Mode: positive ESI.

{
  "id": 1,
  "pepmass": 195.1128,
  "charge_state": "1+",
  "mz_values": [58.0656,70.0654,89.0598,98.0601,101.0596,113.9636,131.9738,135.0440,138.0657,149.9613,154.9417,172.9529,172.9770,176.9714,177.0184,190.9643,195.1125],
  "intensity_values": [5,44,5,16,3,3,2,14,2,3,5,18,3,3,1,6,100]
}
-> Composition C10H15N2O2+; not identified further. Possibly formed in the source. (p = 0.99). tR 0.7 min.
Annotated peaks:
  58.0656 C3H8N+
  70.0654 C4H8N+
  98.0601 C5H8NO+ (C5H7NO lost)
  101.0596 C5H9O2+ (C5H6N2 lost)
  135.0440 C8H7O2+ (C2H8N2 lost)
  195.1125 precursor

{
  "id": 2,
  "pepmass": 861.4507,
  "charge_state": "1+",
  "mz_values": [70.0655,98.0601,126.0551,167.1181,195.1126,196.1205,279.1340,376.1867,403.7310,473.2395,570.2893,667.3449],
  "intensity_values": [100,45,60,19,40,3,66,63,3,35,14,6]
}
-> Ion C44H61N8O10+, likely [M+H]+ of C44H60N8O10; structure open. (p = 0.92). tR 2.7 min.
Annotated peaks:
  70.0655 C4H8N+
  98.0601 C5H8NO+
  126.0551 C6H8NO2+
  167.1181 C9H15N2O+
  195.1126 C10H15N2O2+
  570.2893 C24H40N7O9+
Structure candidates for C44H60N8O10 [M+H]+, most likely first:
  O=C(O)C(Cc1ccc(O)cc1)NC(=O)C1CCCN1C(=O)C1CCCN1C(=O)C1CCCN1C(=O)C1CCCN1C(=O)C1CCCN1C(=O)C1CCCN1C(=O)C1CCCN1 (in silico) (22%)
  other (78%)

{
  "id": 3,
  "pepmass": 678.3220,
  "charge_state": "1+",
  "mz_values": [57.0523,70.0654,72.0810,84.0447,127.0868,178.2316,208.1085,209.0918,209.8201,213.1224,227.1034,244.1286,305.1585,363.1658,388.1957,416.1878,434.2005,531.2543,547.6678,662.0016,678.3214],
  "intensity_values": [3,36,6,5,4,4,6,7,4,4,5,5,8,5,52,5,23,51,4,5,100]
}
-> Ion C32H45N7NaO8+, likely [M+Na]+ of C32H45N7O8; structure open. (p = 0.97). tR 2.8 min.
Annotated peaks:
  70.0654 C4H8N+
  72.0810 C4H10N+
  84.0447 C4H6NO+
  127.0868 C6H11N2O+
  208.1085 C10H14N3O2+
  209.0918 C10H13N2O3+
  363.1658 C17H23N4O5+
  678.3214 precursor

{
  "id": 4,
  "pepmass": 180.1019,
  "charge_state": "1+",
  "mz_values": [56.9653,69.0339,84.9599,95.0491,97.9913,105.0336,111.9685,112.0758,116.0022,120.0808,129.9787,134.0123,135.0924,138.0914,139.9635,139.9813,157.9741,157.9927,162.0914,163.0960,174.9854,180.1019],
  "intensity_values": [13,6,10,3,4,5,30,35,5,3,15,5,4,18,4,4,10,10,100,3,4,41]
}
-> Composition C10H14NO2+; not identified further. (p = 0.99). tR 2.4 min.
Annotated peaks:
  69.0339 C4H5O+
  105.0336 C7H5O+ (C3H9NO lost)
  112.0758 C6H10NO+ (C4H4O lost)
  138.0914 C8H12NO+ (C2H2O lost)
  162.0914 C10H12NO+ (H2O lost)
  180.1019 precursor

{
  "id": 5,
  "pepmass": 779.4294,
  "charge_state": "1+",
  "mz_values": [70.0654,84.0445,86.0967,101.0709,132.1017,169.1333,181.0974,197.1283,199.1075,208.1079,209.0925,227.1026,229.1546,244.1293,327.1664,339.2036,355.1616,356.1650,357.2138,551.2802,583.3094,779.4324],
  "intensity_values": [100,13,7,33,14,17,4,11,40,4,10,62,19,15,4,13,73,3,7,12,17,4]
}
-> Ion C36H59N8O11+, likely [M+H]+ of C36H58N8O11; structure open. (p = 0.97). tR 2.7 min.
Annotated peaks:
  70.0654 C4H8N+
  84.0445 C4H6NO+
  86.0967 C5H12N+
  101.0709 C4H9N2O+
  132.1017 C6H14NO2+
  169.1333 C9H17N2O+
  197.1283 C10H17N2O2+
  199.1075 C9H15N2O3+
  209.0925 C10H13N2O3+
  227.1026 C10H15N2O4+
  229.1546 C11H21N2O3+
  779.4324 precursor

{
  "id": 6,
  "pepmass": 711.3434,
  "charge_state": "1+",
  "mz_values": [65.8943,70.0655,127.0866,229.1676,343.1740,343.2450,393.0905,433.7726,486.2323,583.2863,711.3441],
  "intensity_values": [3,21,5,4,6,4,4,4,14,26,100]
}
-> Ion C32H48N8NaO9+, likely [M+Na]+ of C32H48N8O9; structure open. Likely class: Polypeptides. Another ion of the same compound would help confirm this. (p = 0.92). tR 0.6 min.
Annotated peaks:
  70.0655 C4H8N+
  127.0866 C6H11N2O+
  229.1676 C13H22N2Na+
  711.3441 precursor

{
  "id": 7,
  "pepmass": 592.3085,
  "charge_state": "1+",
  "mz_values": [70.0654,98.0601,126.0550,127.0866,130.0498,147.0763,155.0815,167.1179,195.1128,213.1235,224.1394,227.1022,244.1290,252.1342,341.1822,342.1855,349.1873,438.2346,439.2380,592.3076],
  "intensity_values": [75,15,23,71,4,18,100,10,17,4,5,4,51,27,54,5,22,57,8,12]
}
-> Ion C27H42N7O8+, likely [M+H]+ of C27H41N7O8; structure open. Likely class: Polypeptides. (p = 0.99). tR 0.4 min.
Annotated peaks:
  70.0654 C4H8N+
  98.0601 C5H8NO+
  126.0550 C6H8NO2+
  127.0866 C6H11N2O+
  130.0498 C5H8NO3+
  147.0763 C5H11N2O3+
  155.0815 C7H11N2O2+
  167.1179 C9H15N2O+
  195.1128 C10H15N2O2+
  224.1394 C11H18N3O2+
  244.1290 C10H18N3O4+
  252.1342 C12H18N3O3+
  341.1822 C15H25N4O5+
  438.2346 C20H32N5O6+
  592.3076 precursor
Structure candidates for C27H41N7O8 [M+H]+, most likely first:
  NCC(=O)N1CCCC1C(=O)N1CCCC1C(=O)N1CCCC1C(=O)N1CCCC1C(=O)NC(CCC(N)=O)C(=O)O (in silico) (20%)
  other (80%)

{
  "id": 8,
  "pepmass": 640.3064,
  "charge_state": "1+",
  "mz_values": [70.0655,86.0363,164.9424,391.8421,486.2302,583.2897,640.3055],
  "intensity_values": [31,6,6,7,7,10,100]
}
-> Ion C29H43N7NaO8+, likely [M+Na]+ of C29H43N7O8; structure open. Another ion of the same compound would help confirm this. (p = 0.91). tR 0.7 min.
Annotated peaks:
  70.0655 C4H8N+
  583.2897 C29H39N6O7+ (H4NNaO lost)
  640.3055 precursor

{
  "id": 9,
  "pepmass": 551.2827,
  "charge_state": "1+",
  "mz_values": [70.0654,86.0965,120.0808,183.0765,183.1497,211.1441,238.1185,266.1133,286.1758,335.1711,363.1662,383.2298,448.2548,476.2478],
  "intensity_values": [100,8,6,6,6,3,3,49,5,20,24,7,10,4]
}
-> Ion C25H39N6O8+, likely [M+H]+ of C25H38N6O8; structure open. Likely class: Polypeptides. (p = 0.99). tR 2.6 min.
Annotated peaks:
  70.0654 C4H8N+
  86.0965 C5H12N+
  120.0808 C8H10N+
  183.0765 C8H11N2O3+
  183.1497 C10H19N2O+
  266.1133 C12H16N3O4+
  286.1758 C13H24N3O4+
  363.1662 C17H23N4O5+
  383.2298 C18H31N4O5+
  448.2548 C22H34N5O5+

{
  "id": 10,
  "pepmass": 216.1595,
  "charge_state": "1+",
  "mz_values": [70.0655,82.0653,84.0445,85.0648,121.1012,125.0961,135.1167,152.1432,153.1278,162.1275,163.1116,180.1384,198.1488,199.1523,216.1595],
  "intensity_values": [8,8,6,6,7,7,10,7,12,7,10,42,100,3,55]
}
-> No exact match. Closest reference: swainsonine, OC1CN2CCCC(O)C2C1O ([M+H]+ 174.1125), shifted by +42.0470 (+C3H6). Ion C11H22NO3+, neutral C11H21NO3. The formula is firmer than the structure. tR 2.3 min.
Annotated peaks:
  70.0655 C4H8N+
  82.0653 C5H8N+
  121.1012 C9H13+ (C2H9NO3 lost)
  135.1167 C10H15+ (CH7NO3 lost)
  152.1432 C10H18N+ (CH2O2 + H2O lost)
  162.1275 C11H16N+ (3 H2O lost)
  180.1384 C11H18NO+ (2 H2O lost)
  198.1488 C11H20NO2+ (H2O lost)
  216.1595 precursor

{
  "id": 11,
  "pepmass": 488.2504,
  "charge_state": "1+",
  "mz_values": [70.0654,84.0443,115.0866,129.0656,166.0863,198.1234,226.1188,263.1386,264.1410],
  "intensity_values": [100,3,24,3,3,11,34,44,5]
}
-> Composition C24H34N5O6+; not identified further. Likely class: Polypeptides. (p = 1.00). tR 2.4 min.
Annotated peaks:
  70.0654 C4H8N+
  115.0866 C5H11N2O+
  198.1234 C9H16N3O2+
  226.1188 C10H16N3O3+
  263.1386 C14H19N2O3+

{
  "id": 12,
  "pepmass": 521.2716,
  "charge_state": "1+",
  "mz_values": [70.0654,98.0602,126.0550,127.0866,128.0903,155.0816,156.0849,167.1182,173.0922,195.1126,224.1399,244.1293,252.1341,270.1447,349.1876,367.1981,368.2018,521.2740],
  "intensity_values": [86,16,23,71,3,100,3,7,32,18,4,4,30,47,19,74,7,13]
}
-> Ion C24H37N6O7+, likely [M+H]+ of C24H36N6O7; structure open. Likely class: Polypeptides. (p = 1.00). tR 0.5 min.
Annotated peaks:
  70.0654 C4H8N+
  98.0602 C5H8NO+
  126.0550 C6H8NO2+
  127.0866 C6H11N2O+
  155.0816 C7H11N2O2+
  167.1182 C9H15N2O+
  173.0922 C7H13N2O3+
  195.1126 C10H15N2O2+
  224.1399 C11H18N3O2+
  252.1341 C12H18N3O3+
  270.1447 C12H20N3O4+
  349.1876 C17H25N4O4+
  367.1981 C17H27N4O5+
  521.2740 precursor
Structure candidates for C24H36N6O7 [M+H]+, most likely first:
  NCC(=O)N1CCCC1C(=O)N1CCCC1C(=O)N1CCCC1C(=O)N1CCCC1C(=O)NCC(=O)O (in silico) (19%)
  O=C(NCC(=O)N1CCCC1C(=O)N1CCCC1C(=O)NCC(=O)N1CCCC1C(=O)O)C1CCCN1 (11%)
  other (70%)

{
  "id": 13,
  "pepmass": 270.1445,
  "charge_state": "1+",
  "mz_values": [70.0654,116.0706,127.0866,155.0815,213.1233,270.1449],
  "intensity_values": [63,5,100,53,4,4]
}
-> Composition C12H20N3O4+; not identified further. Likely class: Polypeptides. (p = 1.00). tR 0.4 min.
Annotated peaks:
  70.0654 C4H8N+
  116.0706 C5H10NO2+
  127.0866 C6H11N2O+
  155.0815 C7H11N2O2+
  213.1233 C10H17N2O3+ (C2H3NO lost)
  270.1449 precursor

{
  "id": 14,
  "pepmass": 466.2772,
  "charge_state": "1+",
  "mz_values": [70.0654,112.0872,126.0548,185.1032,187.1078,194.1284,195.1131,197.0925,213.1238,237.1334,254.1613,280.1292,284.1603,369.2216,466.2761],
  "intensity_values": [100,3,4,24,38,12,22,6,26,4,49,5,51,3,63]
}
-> Ion C21H36N7O5+, likely [M+H]+ of C21H35N7O5; structure open. Likely class: Polypeptides. (p = 0.94). tR 1.2 min.
Annotated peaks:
  70.0654 C4H8N+
  126.0548 C6H8NO2+
  185.1032 C7H13N4O2+
  187.1078 C8H15N2O3+
  194.1284 C10H16N3O+
  195.1131 C10H15N2O2+
  197.0925 C9H13N2O3+
  213.1238 C10H17N2O3+
  254.1613 C11H20N5O2+
  280.1292 C13H18N3O4+
  284.1603 C13H22N3O4+
  466.2761 precursor
Structure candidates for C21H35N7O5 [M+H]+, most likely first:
  N=C(N)NCCCC(NC(=O)C1CCCN1)C(=O)N1CCCC1C(=O)N1CCCC1C(=O)O (in silico) (19%)
  N=C(N)NCCCC(N)C(=O)N1CCCC1C(=O)N1CCCC1C(=O)N1CCCC1C(=O)O (in silico) (3%)
  other (78%)

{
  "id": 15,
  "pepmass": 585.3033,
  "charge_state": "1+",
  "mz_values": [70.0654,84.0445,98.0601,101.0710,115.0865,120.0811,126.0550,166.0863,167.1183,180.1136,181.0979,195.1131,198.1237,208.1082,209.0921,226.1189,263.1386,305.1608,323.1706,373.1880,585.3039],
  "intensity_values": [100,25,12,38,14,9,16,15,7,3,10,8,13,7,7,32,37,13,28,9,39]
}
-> Ion C29H41N6O7+, likely [M+H]+ of C29H40N6O7; structure open. Likely class: Polypeptides. (p = 0.99). tR 2.7 min.
Annotated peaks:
  70.0654 C4H8N+
  84.0445 C4H6NO+
  98.0601 C5H8NO+
  101.0710 C4H9N2O+
  115.0865 C5H11N2O+
  120.0811 C8H10N+
  126.0550 C6H8NO2+
  166.0863 C9H12NO2+
  167.1183 C9H15N2O+
  181.0979 C9H13N2O2+
  195.1131 C10H15N2O2+
  198.1237 C9H16N3O2+
  208.1082 C10H14N3O2+
  209.0921 C10H13N2O3+
  226.1189 C10H16N3O3+
  263.1386 C14H19N2O3+
  323.1706 C15H23N4O4+
  373.1880 C19H25N4O4+
  585.3039 precursor
Structure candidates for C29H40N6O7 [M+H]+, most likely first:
  NC(=O)CCC(NC(=O)C1CCCN1C(=O)C1CCCN1)C(=O)N1CCCC1C(=O)NC(Cc1ccccc1)C(=O)O (in silico) (22%)
  other (78%)

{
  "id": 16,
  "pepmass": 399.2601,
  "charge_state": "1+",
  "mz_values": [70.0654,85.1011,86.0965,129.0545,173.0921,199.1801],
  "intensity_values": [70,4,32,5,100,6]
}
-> Ion C19H35N4O5+, likely [M+H]+ of C19H34N4O5; structure open. (p = 0.99). tR 1.7 min.
Annotated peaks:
  70.0654 C4H8N+
  85.1011 C6H13+
  86.0965 C5H12N+
  129.0545 C6H9O3+
  173.0921 C7H13N2O3+
  199.1801 C11H23N2O+

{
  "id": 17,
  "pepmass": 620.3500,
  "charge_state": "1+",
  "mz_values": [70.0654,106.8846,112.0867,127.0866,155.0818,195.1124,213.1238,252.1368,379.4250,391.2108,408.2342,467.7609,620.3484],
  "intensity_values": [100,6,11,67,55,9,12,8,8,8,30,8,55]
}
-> Ion C28H46N9O7+, likely [M+H]+ of C28H45N9O7; structure open. Likely class: Polypeptides. (p = 0.98). tR 1.0 min.
Annotated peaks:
  70.0654 C4H8N+
  112.0867 C5H10N3+
  127.0866 C6H11N2O+
  155.0818 C7H11N2O2+
  195.1124 C10H15N2O2+
  213.1238 C10H17N2O3+
  408.2342 C18H30N7O4+
  620.3484 precursor
Structure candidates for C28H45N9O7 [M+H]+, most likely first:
  NCC(=O)N1CCCC1C(=O)NC(CCCN=C(N)N)C(=O)N1CCCC1C(=O)N1CCCC1C(=O)N1CCCC1C(=O)O (36%)
  other (64%)

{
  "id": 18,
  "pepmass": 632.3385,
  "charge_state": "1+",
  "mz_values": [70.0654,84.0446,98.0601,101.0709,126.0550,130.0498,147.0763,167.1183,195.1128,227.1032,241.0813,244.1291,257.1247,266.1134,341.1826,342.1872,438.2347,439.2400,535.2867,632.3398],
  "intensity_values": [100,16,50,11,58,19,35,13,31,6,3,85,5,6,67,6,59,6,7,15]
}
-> Ion C30H46N7O8+, likely [M+H]+ of C30H45N7O8; structure open. (p = 1.00). tR 0.6 min.
Annotated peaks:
  70.0654 C4H8N+
  84.0446 C4H6NO+
  98.0601 C5H8NO+
  101.0709 C4H9N2O+
  126.0550 C6H8NO2+
  130.0498 C5H8NO3+
  147.0763 C5H11N2O3+
  167.1183 C9H15N2O+
  195.1128 C10H15N2O2+
  244.1291 C10H18N3O4+
  257.1247 C10H17N4O4+
  266.1134 C12H16N3O4+
  341.1826 C15H25N4O5+
  438.2347 C20H32N5O6+
  535.2867 C25H39N6O7+ (C5H7NO lost)
  632.3398 precursor
Structure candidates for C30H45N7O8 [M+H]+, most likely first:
  NC(=O)CCC(NC(=O)C1CCCN1C(=O)C1CCCN1C(=O)C1CCCN1C(=O)C1CCCN1C(=O)C1CCCN1)C(=O)O (in silico) (19%)
  other (81%)

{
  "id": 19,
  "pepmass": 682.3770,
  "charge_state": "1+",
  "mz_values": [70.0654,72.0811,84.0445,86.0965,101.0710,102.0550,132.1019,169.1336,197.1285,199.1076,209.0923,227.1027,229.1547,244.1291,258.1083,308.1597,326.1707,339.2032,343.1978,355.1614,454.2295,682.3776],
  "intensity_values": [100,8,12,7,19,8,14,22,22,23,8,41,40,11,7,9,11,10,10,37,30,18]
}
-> Ion C31H52N7O10+, likely [M+H]+ of C31H51N7O10; structure open. Likely class: Carboxylic acids and derivatives. (p = 0.93). tR 2.5 min.
Annotated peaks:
  70.0654 C4H8N+
  72.0811 C4H10N+
  84.0445 C4H6NO+
  86.0965 C5H12N+
  101.0710 C4H9N2O+
  102.0550 C4H8NO2+
  132.1019 C6H14NO2+
  169.1336 C9H17N2O+
  197.1285 C10H17N2O2+
  199.1076 C9H15N2O3+
  209.0923 C10H13N2O3+
  227.1027 C10H15N2O4+
  229.1547 C11H21N2O3+
  244.1291 C10H18N3O4+
  258.1083 C10H16N3O5+
  308.1597 C15H22N3O4+
  339.2032 C16H27N4O4+
  454.2295 C20H32N5O7+
  682.3776 precursor

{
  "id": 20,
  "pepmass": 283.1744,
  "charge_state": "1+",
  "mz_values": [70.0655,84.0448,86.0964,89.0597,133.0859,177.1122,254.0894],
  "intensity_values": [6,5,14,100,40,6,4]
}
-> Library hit: Hexaethylene glycol; C12H26O7; [M+H]+; OCCOCCOCCOCCOCCOCCO. Stereochemistry is not determined. tR 1.4 min.
Annotated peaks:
  89.0597 C4H9O2+
  133.0859 C6H13O3+
  177.1122 C8H17O4+

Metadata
Source: Homo sapiens
Instrument: Q Exactive
Preparation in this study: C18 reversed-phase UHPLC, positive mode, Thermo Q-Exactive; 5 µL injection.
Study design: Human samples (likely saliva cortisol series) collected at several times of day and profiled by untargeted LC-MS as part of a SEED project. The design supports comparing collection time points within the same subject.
Run details: time: 10:00; method: C18 reversed-phase, positive mode, Q Exactive
Study: SEED - - part 1 Jan 2018
Tags: SEED, Human
